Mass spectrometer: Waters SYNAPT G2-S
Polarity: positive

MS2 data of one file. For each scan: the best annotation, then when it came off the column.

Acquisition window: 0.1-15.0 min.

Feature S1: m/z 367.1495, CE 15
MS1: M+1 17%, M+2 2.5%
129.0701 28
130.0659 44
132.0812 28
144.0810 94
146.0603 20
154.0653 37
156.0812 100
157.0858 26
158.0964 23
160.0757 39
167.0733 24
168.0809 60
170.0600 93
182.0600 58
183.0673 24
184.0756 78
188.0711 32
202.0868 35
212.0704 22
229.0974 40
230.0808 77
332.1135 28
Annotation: Formula C17H22N2O7, ion [M+H]+. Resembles 1-beta-D-Glucopyranosyl-L-tryptophan (NC(Cc1cn(C2OC(CO)C(O)C(O)C2O)c2ccccc12)C(=O)O) but not peak for peak; possibly an isomer. (Nucleosides, nucleotides, and analogues > Nucleoside and nucleotide analogues). RT = 1.9 min.
Annotated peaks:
  m/z 129.0701 C10H9+
  m/z 130.0659 C9H8N+
  m/z 132.0812 C9H10N+
  m/z 144.0810 C10H10N+
  m/z 146.0603 C9H8NO+
  m/z 156.0812 C11H10N+
  m/z 158.0964 C11H12N+
  m/z 160.0757 C10H10NO+
  m/z 168.0809 C12H10N+
  m/z 170.0600 C11H8NO+
  m/z 182.0600 C12H8NO+
  m/z 184.0756 C12H10NO+
  m/z 188.0711 C11H10NO2+
  m/z 202.0868 C12H12NO2+
  m/z 229.0974 C13H13N2O2+
  m/z 230.0808 C13H12NO3+
  m/z 332.1135 C17H18NO6+ (H2O + NH3 lost)

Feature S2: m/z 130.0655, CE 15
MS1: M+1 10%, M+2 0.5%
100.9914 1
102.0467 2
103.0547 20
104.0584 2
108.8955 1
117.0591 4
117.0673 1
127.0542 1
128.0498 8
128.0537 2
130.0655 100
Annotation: Composition C9H8N+; not identified further. (p = 0.99). RT = 4.5 min.
Annotated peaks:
  m/z 103.0547 C8H7+ (HCN lost)
  m/z 130.0655 C9H8N+ precursor

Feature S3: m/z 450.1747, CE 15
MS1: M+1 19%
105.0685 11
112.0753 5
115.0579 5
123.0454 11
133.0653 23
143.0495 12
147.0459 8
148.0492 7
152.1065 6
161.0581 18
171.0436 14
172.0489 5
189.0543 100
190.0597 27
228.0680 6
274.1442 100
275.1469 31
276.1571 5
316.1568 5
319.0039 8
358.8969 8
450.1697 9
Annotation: Likely formula C22H27NO9 ([M+H]+, ion C22H28NO9+). Likely class: Organooxygen compounds. (p = 0.96). RT = 5.3 min.
Annotated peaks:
  m/z 112.0753 C6H10NO+
  m/z 123.0454 C7H7O2+
  m/z 133.0653 C9H9O+
  m/z 143.0495 C10H7O+
  m/z 152.1065 C9H14NO+
  m/z 171.0436 C11H7O2+
  m/z 189.0543 C11H9O3+
  m/z 274.1442 C16H20NO3+
  m/z 316.1568 C18H22NO4+
Structure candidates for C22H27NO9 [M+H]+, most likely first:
  O=C(O)C1OC(Oc2cc(C=CC=CC(=O)N3CCCCC3)ccc2O)C(O)C(O)C1O: 0.17
  O=C(O)C1OC(Oc2ccc(C=CC=CC(=O)N3CCCCC3)cc2O)C(O)C(O)C1O (in silico): 0.06
  something else: 0.77

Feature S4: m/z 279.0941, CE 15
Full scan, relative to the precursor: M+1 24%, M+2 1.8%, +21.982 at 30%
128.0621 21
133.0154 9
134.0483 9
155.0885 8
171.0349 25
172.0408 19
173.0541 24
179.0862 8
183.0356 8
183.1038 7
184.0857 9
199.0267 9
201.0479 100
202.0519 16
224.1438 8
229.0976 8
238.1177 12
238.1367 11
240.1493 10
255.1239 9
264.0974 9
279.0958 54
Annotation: C18H15OP, seen as [M+H]+; assigned to Triphenylphosphine oxide, O=P(c1ccccc1)(c1ccccc1)c1ccccc1. Likely class: Benzene and substituted derivatives. (p = 1.00). RT = 12.0 min.
Annotated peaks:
  m/z 201.0479 C12H10OP+ (*P(=O)(c1ccccc1)c1ccccc1)
  m/z 279.0958 C18H16OP+ precursor
Structure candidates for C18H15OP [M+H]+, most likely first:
  Triphenylphosphine oxide, O=P(c1ccccc1)(c1ccccc1)c1ccccc1: 1.00
  something else: 0.00

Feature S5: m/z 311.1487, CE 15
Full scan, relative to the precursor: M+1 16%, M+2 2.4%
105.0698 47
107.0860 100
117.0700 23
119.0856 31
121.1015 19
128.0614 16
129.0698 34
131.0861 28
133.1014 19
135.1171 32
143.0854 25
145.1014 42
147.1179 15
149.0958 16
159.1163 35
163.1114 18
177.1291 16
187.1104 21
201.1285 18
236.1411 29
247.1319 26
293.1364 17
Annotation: Likely formula C16H22O6 ([M+H]+, ion C16H23O6+). (p = 0.88). RT = 4.6 min.
Annotated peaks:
  m/z 105.0698 C8H9+
  m/z 107.0860 C8H11+
  m/z 117.0700 C9H9+
  m/z 119.0856 C9H11+
  m/z 121.1015 C9H13+
  m/z 129.0698 C10H9+
  m/z 131.0861 C10H11+
  m/z 133.1014 C10H13+
  m/z 135.1171 C10H15+
  m/z 143.0854 C11H11+
  m/z 145.1014 C11H13+
  m/z 147.1179 C11H15+
  m/z 149.0958 C10H13O+
  m/z 159.1163 C12H15+
  m/z 163.1114 C11H15O+
  m/z 177.1291 C12H17O+
  m/z 187.1104 C13H15O+
  m/z 201.1285 C14H17O+
  m/z 247.1319 C15H19O3+ (CH2O2 + H2O lost)
  m/z 293.1364 C16H21O5+ (H2O lost)

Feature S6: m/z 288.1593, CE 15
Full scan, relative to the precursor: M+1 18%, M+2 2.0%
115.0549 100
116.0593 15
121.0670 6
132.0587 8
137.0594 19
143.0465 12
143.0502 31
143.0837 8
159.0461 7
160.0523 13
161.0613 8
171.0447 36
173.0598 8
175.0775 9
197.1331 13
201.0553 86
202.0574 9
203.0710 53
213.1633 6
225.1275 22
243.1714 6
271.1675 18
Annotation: Composition C17H22NO3+; not identified further. (p = 0.99). RT = 6.4 min.
Annotated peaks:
  m/z 115.0549 C9H7+
  m/z 137.0594 C8H9O2+
  m/z 143.0502 C10H7O+
  m/z 161.0613 C10H9O2+
  m/z 171.0447 C11H7O2+
  m/z 173.0598 C11H9O2+
  m/z 197.1331 C15H17+ (C2H5NO3 lost)
  m/z 201.0553 C12H9O3+ (C5H13N lost)
  m/z 203.0710 C12H11O3+ (C5H11N lost)
  m/z 213.1633 C16H21+ (CHNO3 lost)
  m/z 225.1275 C16H17O+ (CH5NO2 lost)

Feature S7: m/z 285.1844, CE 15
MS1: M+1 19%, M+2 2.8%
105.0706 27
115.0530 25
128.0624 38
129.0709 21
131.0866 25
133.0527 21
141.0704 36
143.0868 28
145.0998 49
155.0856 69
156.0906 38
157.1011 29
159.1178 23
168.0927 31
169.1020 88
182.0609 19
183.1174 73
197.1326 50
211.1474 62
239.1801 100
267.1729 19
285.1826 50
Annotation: Composition C19H25O2+; not identified further. (p = 1.00). RT = 3.0 min.
Annotated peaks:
  m/z 105.0706 C8H9+
  m/z 115.0530 C9H7+
  m/z 129.0709 C10H9+
  m/z 131.0866 C10H11+
  m/z 141.0704 C11H9+
  m/z 143.0868 C11H11+
  m/z 155.0856 C12H11+
  m/z 157.1011 C12H13+
  m/z 159.1178 C12H15+
  m/z 169.1020 C13H13+
  m/z 183.1174 C14H15+
  m/z 197.1326 C15H17+ (C4H8O2 lost)
  m/z 211.1474 C16H19+ (C3H6O2 lost)
  m/z 239.1801 C18H23+ (CH2O2 lost)
  m/z 267.1729 C19H23O+ (H2O lost)
  m/z 285.1826 C19H25O2+ precursor

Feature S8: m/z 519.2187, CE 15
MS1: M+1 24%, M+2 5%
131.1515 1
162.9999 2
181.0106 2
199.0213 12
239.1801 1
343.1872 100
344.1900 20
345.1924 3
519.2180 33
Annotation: Likely formula C25H36O10 ([M+Na]+, ion C25H36NaO10+). (p = 0.93). RT = 6.0 min.
Annotated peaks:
  m/z 199.0213 C6H8NaO6+
  m/z 343.1872 C19H28NaO4+
  m/z 519.2180 C25H36NaO10+ precursor

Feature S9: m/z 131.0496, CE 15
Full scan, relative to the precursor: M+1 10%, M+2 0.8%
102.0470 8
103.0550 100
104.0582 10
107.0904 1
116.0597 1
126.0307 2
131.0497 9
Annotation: Composition C9H7O+; not identified further. (p = 0.99). RT = 4.0 min.
Annotated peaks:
  m/z 103.0550 C8H7+ (CO lost)
  m/z 131.0497 C9H7O+ precursor
Structure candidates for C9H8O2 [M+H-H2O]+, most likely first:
  Cinnamic acid, O=C(O)C=Cc1ccccc1: 0.20
  something else: 0.80

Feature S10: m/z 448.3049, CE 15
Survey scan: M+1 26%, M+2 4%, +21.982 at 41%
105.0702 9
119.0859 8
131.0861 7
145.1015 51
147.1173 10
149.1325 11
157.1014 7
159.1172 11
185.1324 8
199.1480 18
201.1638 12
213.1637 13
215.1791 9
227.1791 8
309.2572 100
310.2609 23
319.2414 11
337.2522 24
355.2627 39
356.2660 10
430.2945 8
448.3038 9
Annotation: Composition C26H42NO5+; not identified further. (p = 1.00). RT = 7.3 min.
Annotated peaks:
  m/z 105.0702 C8H9+
  m/z 119.0859 C9H11+
  m/z 131.0861 C10H11+
  m/z 145.1015 C11H13+
  m/z 147.1173 C11H15+
  m/z 149.1325 C11H17+
  m/z 157.1014 C12H13+
  m/z 159.1172 C12H15+
  m/z 185.1324 C14H17+
  m/z 199.1480 C15H19+
  m/z 201.1638 C15H21+
  m/z 213.1637 C16H21+
  m/z 215.1791 C16H23+
  m/z 227.1791 C17H23+
  m/z 309.2572 C23H33+
  m/z 319.2414 C24H31+
  m/z 337.2522 C24H33O+
  m/z 355.2627 C24H35O2+ (C2H7NO3 lost)
  m/z 430.2945 C26H40NO4+ (H2O lost)
  m/z 448.3038 C26H42NO5+ precursor

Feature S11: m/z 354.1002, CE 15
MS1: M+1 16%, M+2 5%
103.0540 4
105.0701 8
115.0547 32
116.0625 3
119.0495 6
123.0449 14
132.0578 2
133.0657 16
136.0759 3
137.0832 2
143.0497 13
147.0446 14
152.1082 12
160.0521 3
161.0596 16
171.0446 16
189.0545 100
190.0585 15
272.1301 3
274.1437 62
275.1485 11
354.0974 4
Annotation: Likely formula C16H19NO6S ([M+H]+, ion C16H20NO6S+). (p = 0.98). RT = 6.4 min.
Annotated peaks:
  m/z 105.0701 C8H9+
  m/z 115.0547 C9H7+
  m/z 119.0495 C8H7O+
  m/z 123.0449 C7H7O2+
  m/z 133.0657 C9H9O+
  m/z 143.0497 C10H7O+
  m/z 147.0446 C9H7O2+
  m/z 152.1082 C9H14NO+
  m/z 161.0596 C10H9O2+
  m/z 171.0446 C11H7O2+
  m/z 189.0545 C11H9O3+
  m/z 274.1437 C16H20NO3+ (SO3 lost)
  m/z 354.0974 C16H20NO6S+ precursor
Structure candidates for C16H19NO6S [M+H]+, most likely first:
  O=C(C=CC=Cc1ccc(O)c(OS(=O)(=O)O)c1)N1CCCCC1 (in silico): 0.08
  O=C(C=CC=Cc1ccc(OS(=O)(=O)O)c(O)c1)N1CCCCC1 (in silico): 0.07
  something else: 0.85

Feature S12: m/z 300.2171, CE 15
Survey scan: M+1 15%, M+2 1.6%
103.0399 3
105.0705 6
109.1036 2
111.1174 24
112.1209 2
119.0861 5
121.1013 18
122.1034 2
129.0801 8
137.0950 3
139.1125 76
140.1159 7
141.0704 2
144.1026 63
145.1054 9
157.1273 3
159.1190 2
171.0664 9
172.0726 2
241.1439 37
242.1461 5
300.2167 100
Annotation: Composition C16H30NO4+; not identified further. Likely class: Fatty Acyls. (p = 1.00). RT = 6.3 min.
Annotated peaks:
  m/z 105.0705 C8H9+
  m/z 111.1174 C8H15+
  m/z 119.0861 C9H11+
  m/z 121.1013 C9H13+
  m/z 137.0950 C9H13O+
  m/z 139.1125 C9H15O+
  m/z 144.1026 C7H14NO2+
  m/z 171.0664 C8H11O4+
  m/z 241.1439 C13H21O4+ (C3H9N lost)
  m/z 300.2167 C16H30NO4+ precursor

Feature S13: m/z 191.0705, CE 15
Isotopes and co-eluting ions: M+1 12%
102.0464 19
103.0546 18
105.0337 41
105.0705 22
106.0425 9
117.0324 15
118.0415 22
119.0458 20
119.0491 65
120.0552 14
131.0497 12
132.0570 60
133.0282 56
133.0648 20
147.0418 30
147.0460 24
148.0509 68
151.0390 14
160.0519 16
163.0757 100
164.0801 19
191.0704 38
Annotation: Composition C11H11O3+; not identified further. (p = 1.00). RT = 3.3 min.
Annotated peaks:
  m/z 103.0546 C8H7+ (C3H4O3 lost)
  m/z 105.0337 C7H5O+ (C4H6O2 lost)
  m/z 105.0705 C8H9+ (C3H2O3 lost)
  m/z 117.0324 C8H5O+ (C3H6O2 lost)
  m/z 119.0491 C8H7O+ (C3H4O2 lost)
  m/z 131.0497 C9H7O+ (C2H4O2 lost)
  m/z 133.0282 C8H5O2+ (C3H6O lost)
  m/z 133.0648 C9H9O+ (C2H2O2 lost)
  m/z 151.0390 C8H7O3+ (C3H4 lost)
  m/z 163.0757 C10H11O2+ (CO lost)
  m/z 191.0704 C11H11O3+ precursor

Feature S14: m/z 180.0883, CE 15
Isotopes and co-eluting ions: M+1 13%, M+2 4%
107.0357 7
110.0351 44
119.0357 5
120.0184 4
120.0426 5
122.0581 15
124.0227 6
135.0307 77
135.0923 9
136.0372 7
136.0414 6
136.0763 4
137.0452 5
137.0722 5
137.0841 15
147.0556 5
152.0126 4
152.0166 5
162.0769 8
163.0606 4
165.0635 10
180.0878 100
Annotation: Likely formula C7H9N5O ([M+H]+, ion C7H10N5O+). (p = 0.95). RT = 1.8 min.
Annotated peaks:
  m/z 107.0357 C4H3N4+ (C3H7NO lost)
  m/z 110.0351 C4H4N3O+ (C3H6N2 lost)
  m/z 119.0357 C5H3N4+ (C2H7NO lost)
  m/z 135.0307 C5H3N4O+ (C2H7N lost)
  m/z 137.0452 C5H5N4O+ (C2H5N lost)
  m/z 162.0769 C7H8N5+ (H2O lost)
  m/z 163.0606 C7H7N4O+ (NH3 lost)
  m/z 180.0878 C7H10N5O+ precursor
Structure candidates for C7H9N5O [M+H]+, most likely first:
  CN(C)c1nc2nc[nH]c2c(=O)[nH]1: 0.26
  8-(dimethylamino)-3,7-dihydropurin-2-one, CN(C)c1nc2[nH]c(=O)ncc2[nH]1: 0.03
  something else: 0.71

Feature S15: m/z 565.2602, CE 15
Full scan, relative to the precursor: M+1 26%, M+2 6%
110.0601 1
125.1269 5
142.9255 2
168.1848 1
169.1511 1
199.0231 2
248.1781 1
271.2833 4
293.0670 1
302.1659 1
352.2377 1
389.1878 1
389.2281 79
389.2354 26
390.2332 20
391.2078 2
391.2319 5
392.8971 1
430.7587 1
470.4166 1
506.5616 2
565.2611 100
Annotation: Likely formula C27H42O11 ([M+Na]+, ion C27H42NaO11+). Likely class: Steroids and steroid derivatives. (p = 0.94). RT = 6.3 min.
Annotated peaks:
  m/z 389.2281 C21H34NaO5+
  m/z 389.2354 C23H33O5+
  m/z 565.2611 C27H42NaO11+ precursor
Structure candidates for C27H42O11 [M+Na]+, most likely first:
  Cortolone-3-glucuronide, CC12CC(OC3OC(C(=O)O)C(O)C(O)C3O)CCC1CCC1C2C(=O)CC2(C)C1CCC2(O)C(O)CO: 0.21
  CC12CCC(O)CC1CCC1C2C(O)CC2(C)C1CCC2(O)C(=O)COC1OC(C(=O)O)C(O)C(O)C1O: 0.11
  CC12CCC(OC3OC(C(=O)O)C(O)C(O)C3O)CC1CCC1C2C(O)CC2(C)C1CCC2(O)C(=O)CO: 0.08
  CC12CC(=O)C(OC3OC(C(=O)O)C(O)C(O)C3O)CC1CCC1C2C(O)CC2(C)C1CCC2(O)CCO: 0.05
  something else: 0.55
